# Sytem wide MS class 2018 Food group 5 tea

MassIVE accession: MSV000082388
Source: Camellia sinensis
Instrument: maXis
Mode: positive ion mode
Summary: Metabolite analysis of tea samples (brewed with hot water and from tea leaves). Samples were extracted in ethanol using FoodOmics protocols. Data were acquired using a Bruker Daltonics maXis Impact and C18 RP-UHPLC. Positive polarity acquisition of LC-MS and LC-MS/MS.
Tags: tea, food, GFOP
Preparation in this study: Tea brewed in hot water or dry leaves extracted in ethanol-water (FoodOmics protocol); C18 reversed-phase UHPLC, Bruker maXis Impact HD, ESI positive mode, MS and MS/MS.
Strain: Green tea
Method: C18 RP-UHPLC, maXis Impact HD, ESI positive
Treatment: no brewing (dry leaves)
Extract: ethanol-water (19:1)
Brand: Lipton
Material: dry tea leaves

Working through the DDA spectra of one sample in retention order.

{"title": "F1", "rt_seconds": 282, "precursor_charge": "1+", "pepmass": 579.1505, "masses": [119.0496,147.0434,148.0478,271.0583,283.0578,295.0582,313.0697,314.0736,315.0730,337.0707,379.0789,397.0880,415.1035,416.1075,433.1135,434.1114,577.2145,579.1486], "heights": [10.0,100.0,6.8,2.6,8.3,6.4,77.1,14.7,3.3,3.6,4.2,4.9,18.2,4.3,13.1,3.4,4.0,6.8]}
Ion C30H27O12+, likely [M+H]+ of C30H26O12; structure open. Confidence 0.99.
Annotated peaks: 579.1486 precursor; 433.1135 C21H21O10+; 415.1035 C21H19O9+; 379.0789 C21H15O7+; 313.0697 C17H13O6+; 295.0582 C17H11O5+; 283.0578 C16H11O5+; 147.0434 C9H7O2+; 119.0496 C8H7O+
Chance of each structure for C30H26O12 [M+H]+: 0.32 Vitexin 2''-O-p-coumarate, O=C(C=Cc1ccc(O)cc1)OC1C(c2c(O)cc(O)c3c(=O)cc(-c4ccc(O)cc4)oc23)OC(CO)C(O)C1O; 0.14 O=C(C=Cc1ccc(O)cc1)OCC1OC(c2c(O)cc(O)c3c(=O)cc(-c4ccc(O)cc4)oc23)C(O)C(O)C1O (in silico); 0.54 none of these

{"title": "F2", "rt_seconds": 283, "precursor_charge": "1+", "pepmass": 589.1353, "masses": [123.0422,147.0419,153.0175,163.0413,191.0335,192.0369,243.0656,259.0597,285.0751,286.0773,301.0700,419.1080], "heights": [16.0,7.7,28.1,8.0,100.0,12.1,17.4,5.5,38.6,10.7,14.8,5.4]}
Ion C31H25O12+, likely [M+H]+ of C31H24O12; structure open. Confidence 0.96.
Annotated peaks: 301.0700 C16H13O6+; 285.0751 C16H13O5+; 259.0597 C14H11O5+; 243.0656 C14H11O4+; 191.0335 C10H7O4+; 153.0175 C7H5O4+

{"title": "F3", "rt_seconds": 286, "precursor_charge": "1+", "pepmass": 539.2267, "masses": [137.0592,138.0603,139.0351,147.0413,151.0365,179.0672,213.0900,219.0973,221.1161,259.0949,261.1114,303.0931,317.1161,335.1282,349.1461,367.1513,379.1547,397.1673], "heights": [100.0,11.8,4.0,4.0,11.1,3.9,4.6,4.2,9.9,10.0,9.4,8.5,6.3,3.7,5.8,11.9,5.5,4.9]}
Ion C30H35O9+, likely [M+H]+ of C30H34O9; structure open. Confidence 0.94.
Annotated peaks: 379.1547 C23H23O5+; 367.1513 C22H23O5+; 349.1461 C15H25O9+; 317.1161 C21H17O3+; 261.1114 C15H17O4+; 259.0949 C15H15O4+; 221.1161 C13H17O3+; 213.0900 C14H13O2+; 137.0592 C8H9O2+
Chance of each structure for C30H34O9 [M+H]+: 0.06 COc1cc(CC(CO)c2cc(CC3COC(=O)C3Cc3ccc(O)c(OC)c3)cc(OC)c2O)ccc1O (in silico); 0.05 Spathulatol, COc1cc(C2Oc3c(OC)cc4c(c3C2CO)C(c2ccc(O)c(OC)c2)C(CO)C(CO)C4)ccc1O; 0.89 none of these

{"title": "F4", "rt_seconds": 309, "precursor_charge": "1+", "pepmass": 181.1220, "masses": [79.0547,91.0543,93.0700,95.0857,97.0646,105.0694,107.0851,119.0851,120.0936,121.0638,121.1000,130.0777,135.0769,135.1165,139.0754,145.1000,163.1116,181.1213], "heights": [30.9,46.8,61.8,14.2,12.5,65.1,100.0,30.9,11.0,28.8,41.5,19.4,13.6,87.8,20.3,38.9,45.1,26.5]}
Ion C11H17O2+, likely [M+H]+ of C11H16O2; structure open. Confidence 0.98.
Annotated peaks: 181.1213 precursor; 163.1116 C11H15O+ (loss of H2O); 145.1000 C11H13+ (loss of 2 H2O); 139.0754 C8H11O2+ (loss of C3H6); 135.1165 C10H15+ (loss of CH2O2); 130.0777 C10H10+•; 121.1000 C9H13+ (loss of C2H4O2); 121.0638 C8H9O+ (loss of C3H8O); 120.0936 C9H12+•; 119.0851 C9H11+ (loss of C2H6O2); 107.0851 C8H11+ (loss of C3H6O2); 105.0694 C8H9+ (loss of C3H8O2); 97.0646 C6H9O+ (loss of C5H8O); 95.0857 C7H11+ (loss of C4H6O2); 93.0700 C7H9+ (loss of C4H8O2); 91.0543 C7H7+ (loss of C4H10O2); 79.0547 C6H7+
Chance of each structure for C11H16O2 [M+H]+: 0.14 Dihydroactinidiolide, CC1(C)CCCC2(C)OC(=O)C=C12; 0.86 none of these

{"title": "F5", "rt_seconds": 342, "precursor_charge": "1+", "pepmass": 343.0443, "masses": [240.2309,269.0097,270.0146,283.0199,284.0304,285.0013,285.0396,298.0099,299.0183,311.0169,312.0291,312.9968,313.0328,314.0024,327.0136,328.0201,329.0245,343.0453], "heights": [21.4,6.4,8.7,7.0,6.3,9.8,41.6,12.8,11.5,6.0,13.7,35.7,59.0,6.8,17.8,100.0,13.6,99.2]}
The ion is C17H11O8+. Confidence 0.99.
Annotated peaks: 343.0453 precursor; 313.0328 C16H9O7+ (loss of CH2O); 285.0396 C15H9O6+ (loss of C2H2O2)

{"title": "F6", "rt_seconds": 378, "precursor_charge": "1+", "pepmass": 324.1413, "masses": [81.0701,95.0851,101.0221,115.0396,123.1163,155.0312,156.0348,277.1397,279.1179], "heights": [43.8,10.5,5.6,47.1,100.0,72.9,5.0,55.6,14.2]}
Ion C14H23NNaO6+, likely [M+Na]+ of C14H23NO6; structure open. Confidence 0.96.
Annotated peaks: 279.1179 C13H20NaO5+ (loss of CH3NO); 155.0312 C5H8NaO4+; 123.1163 C9H15+; 115.0396 C5H7O3+; 101.0221 C4H5O3+; 95.0851 C7H11+; 81.0701 C6H9+

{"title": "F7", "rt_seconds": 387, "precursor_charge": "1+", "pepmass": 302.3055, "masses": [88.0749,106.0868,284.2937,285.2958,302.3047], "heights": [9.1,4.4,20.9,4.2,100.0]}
The ion is C18H40NO2+. Confidence 1.00.
Annotated peaks: 302.3047 precursor; 284.2937 C18H38NO+ (loss of H2O)

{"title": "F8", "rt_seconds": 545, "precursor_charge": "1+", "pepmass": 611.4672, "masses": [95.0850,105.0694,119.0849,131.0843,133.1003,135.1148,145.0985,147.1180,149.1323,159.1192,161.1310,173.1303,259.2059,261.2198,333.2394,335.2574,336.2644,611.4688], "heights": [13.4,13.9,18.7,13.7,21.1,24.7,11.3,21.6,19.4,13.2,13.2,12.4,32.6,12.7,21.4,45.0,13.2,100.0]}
The ion is C39H63O5+. Confidence 0.99.
Annotated peaks: 611.4688 precursor; 336.2644 C21H36O3+•; 335.2574 C21H35O3+; 333.2394 C21H33O3+; 261.2198 C18H29O+; 259.2059 C18H27O+; 161.1310 C12H17+; 149.1323 C11H17+; 133.1003 C10H13+; 131.0843 C10H11+; 119.0849 C9H11+; 105.0694 C8H9+; 95.0850 C7H11+

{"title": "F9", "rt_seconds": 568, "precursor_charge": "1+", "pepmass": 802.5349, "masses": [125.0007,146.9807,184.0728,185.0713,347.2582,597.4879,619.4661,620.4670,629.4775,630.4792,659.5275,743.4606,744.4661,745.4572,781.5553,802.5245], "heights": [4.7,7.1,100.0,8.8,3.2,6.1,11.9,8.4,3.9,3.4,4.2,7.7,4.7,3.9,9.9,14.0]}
The ion is C44H78NNaO8P+. Confidence 0.94.
Annotated peaks: 802.5245 precursor; 743.4606 C41H69NaO8P+ (loss of C3H9N); 597.4879 C39H65O4+; 146.9807 C2H5NaO4P+

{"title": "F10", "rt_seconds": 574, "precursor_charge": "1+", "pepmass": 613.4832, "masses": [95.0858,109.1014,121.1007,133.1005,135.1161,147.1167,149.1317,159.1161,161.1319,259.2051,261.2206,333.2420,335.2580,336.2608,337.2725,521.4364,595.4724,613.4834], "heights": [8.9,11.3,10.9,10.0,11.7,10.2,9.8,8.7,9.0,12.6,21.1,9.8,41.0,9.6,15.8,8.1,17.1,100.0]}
The ion is C39H65O5+. Confidence 1.00.
Annotated peaks: 613.4834 precursor; 595.4724 C39H63O4+ (loss of H2O); 521.4364 C36H57O2+ (loss of C3H8O3); 337.2725 C21H37O3+; 335.2580 C21H35O3+; 333.2420 C21H33O3+; 261.2206 C18H29O+; 259.2051 C18H27O+; 161.1319 C12H17+; 159.1161 C12H15+; 149.1317 C11H17+; 147.1167 C11H15+; 135.1161 C10H15+; 133.1005 C10H13+; 121.1007 C9H13+; 109.1014 C8H13+; 95.0858 C7H11+

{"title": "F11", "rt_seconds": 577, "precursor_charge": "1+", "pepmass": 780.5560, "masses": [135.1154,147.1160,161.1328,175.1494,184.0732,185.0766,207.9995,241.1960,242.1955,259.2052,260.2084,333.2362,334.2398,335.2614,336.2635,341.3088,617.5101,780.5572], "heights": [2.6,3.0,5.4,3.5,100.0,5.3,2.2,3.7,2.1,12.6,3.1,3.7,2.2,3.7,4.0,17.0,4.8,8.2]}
phosphatidylcholine; PC 36:5; C44H78NO8P; [M+H]+.
Annotated peaks: 780.5572 precursor; 617.5101 C39H69O5+; 259.2052 C18H27O+; 184.0732 C5H15NO4P+; 161.1328 C12H17+

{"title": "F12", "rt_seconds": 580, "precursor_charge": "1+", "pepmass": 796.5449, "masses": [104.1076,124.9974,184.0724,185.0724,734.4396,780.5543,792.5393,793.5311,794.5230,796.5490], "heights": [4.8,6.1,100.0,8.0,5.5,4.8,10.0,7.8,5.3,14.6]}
Ion C44H79NO9P+, likely [M+H]+ of C44H78NO9P; structure open. Likely class: Glycerophospholipids. Confidence 0.92.
Annotated peaks: 796.5490 precursor; 184.0724 C5H15NO4P+; 104.1076 C5H14NO+

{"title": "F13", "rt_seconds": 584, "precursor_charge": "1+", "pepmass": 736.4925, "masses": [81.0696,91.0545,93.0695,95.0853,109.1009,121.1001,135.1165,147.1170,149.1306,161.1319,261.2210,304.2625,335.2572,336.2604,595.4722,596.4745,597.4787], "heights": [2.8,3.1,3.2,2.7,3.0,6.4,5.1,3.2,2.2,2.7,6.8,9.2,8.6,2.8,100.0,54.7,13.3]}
Lipid: PE 36:6 (C41H70NO8P, [M+H]+). Only the total of carbons and double bonds is known.
Annotated peaks: 595.4722 C39H63O4+; 335.2572 C21H35O3+; 304.2625 C20H34NO+; 261.2210 C18H29O+; 135.1165 C10H15+; 121.1001 C9H13+

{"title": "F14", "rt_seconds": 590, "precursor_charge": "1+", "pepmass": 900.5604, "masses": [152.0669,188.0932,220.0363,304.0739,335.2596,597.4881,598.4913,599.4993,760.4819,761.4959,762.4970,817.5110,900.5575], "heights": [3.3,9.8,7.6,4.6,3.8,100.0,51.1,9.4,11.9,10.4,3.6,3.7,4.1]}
Ion C47H83NO13P+, likely [M+H]+ of C47H82NO13P; structure open. Confidence 0.96.
Annotated peaks: 900.5575 precursor; 761.4959 C40H74O11P+; 599.4993 C39H67O4+; 598.4913 C35H69NO4P+; 597.4881 C39H65O4+; 220.0363 C7H11NO5P+

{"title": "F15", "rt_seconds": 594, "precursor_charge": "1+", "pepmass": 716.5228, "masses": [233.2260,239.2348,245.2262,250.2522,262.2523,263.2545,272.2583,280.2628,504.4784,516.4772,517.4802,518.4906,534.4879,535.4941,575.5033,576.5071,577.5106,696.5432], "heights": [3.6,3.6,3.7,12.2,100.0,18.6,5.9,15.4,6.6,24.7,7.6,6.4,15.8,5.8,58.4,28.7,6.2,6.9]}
phosphatidylethanolamine; PE 34:2; C39H74NO8P; [M+H]+.
Annotated peaks: 575.5033 C37H67O4+; 534.4879 C34H64NO3+; 518.4906 C34H64NO2+; 516.4772 C34H62NO2+; 504.4784 C33H62NO2+; 280.2628 C18H34NO+; 272.2583 C16H34NO2+; 262.2523 C18H32N+; 250.2522 C17H32N+

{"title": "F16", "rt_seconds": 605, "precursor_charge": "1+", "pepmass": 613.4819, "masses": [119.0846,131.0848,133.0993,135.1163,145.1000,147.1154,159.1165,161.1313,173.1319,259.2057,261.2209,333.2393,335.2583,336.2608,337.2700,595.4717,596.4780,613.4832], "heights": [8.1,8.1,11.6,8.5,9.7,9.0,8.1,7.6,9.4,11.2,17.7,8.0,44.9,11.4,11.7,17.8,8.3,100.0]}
Ion C39H65O5+, likely [M+H]+ of C39H64O5; structure open. Likely class: Glycerolipids. Confidence 0.94.
Annotated peaks: 613.4832 precursor; 595.4717 C39H63O4+ (loss of H2O); 335.2583 C21H35O3+; 333.2393 C21H33O3+; 261.2209 C18H29O+; 259.2057 C18H27O+; 173.1319 C13H17+; 161.1313 C12H17+; 159.1165 C12H15+; 147.1154 C11H15+; 145.1000 C11H13+; 135.1163 C10H15+; 131.0848 C10H11+; 119.0846 C9H11+

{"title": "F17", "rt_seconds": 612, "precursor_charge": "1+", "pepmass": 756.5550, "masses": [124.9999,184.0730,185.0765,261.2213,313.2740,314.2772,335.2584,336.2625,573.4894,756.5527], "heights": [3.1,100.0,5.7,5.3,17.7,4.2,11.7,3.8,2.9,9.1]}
phosphatidylcholine; PC 34:3; C42H78NO8P; [M+H]+. Only the total of carbons and double bonds is known.
Annotated peaks: 756.5527 precursor; 335.2584 C21H35O3+; 313.2740 C19H37O3+; 261.2213 C18H29O+; 184.0730 C5H15NO4P+

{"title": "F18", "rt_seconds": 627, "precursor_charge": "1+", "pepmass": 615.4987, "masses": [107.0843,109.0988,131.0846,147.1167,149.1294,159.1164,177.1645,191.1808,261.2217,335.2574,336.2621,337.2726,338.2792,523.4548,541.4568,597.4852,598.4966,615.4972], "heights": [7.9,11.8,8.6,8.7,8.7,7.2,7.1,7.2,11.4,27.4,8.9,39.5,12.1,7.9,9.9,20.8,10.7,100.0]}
Ion formula probably C39H67O5+.
Annotated peaks: 615.4972 precursor; 598.4966 C39H66O4+•; 597.4852 C39H65O4+ (loss of H2O); 541.4568 C36H61O3+ (loss of C3H6O2); 337.2726 C21H37O3+; 335.2574 C21H35O3+; 261.2217 C18H29O+; 159.1164 C12H15+; 147.1167 C11H15+; 131.0846 C10H11+; 107.0843 C8H11+

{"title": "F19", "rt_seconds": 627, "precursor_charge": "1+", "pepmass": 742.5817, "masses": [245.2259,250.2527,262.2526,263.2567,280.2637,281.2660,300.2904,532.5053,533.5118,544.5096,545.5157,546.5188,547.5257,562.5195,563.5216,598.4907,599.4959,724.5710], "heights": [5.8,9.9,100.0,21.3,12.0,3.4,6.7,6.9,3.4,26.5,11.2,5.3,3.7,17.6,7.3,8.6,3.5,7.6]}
Ion C42H80NO9+, likely [M+H]+ of C42H79NO9; structure open. Confidence 0.99.
Annotated peaks: 724.5710 C42H78NO8+ (loss of H2O); 562.5195 C36H68NO3+; 544.5096 C36H66NO2+; 532.5053 C35H66NO2+; 300.2904 C18H38NO2+; 280.2637 C18H34NO+; 262.2526 C18H32N+; 250.2527 C17H32N+; 245.2259 C18H29+

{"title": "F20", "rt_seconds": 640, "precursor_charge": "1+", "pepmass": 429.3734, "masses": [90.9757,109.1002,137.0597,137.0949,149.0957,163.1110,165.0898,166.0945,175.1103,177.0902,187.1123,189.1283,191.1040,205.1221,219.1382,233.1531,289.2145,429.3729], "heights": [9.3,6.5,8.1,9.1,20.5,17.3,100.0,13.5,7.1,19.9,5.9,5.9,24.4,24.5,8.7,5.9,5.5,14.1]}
The ion is C29H49O2+. Likely class: Prenol lipids. Confidence 0.98.
Annotated peaks: 429.3729 precursor; 289.2145 C19H29O2+; 233.1531 C15H21O2+; 219.1382 C14H19O2+; 205.1221 C13H17O2+; 177.0902 C11H13O2+; 175.1103 C12H15O+; 165.0898 C10H13O2+; 163.1110 C11H15O+; 149.0957 C10H13O+; 137.0949 C9H13O+; 137.0597 C8H9O2+; 109.1002 C8H13+
Chance of each structure for C29H48O2 [M+H]+: 0.26 Cc1c(C)c2c(c(C)c1O)CCC(C)(C=CCC(C)CCCC(C)CCCC(C)C)O2; 0.74 none of these

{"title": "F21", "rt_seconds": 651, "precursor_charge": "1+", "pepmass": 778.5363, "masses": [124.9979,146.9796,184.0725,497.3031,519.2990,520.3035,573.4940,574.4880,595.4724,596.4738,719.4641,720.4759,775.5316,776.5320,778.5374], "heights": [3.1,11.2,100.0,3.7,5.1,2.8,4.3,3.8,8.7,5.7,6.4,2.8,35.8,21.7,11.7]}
Ion C44H77NO8P+, likely [M+H]+ of C44H76NO8P; structure open. Confidence 0.91.
Annotated peaks: 719.4641 C41H68O8P+ (loss of C3H9N); 184.0725 C5H15NO4P+
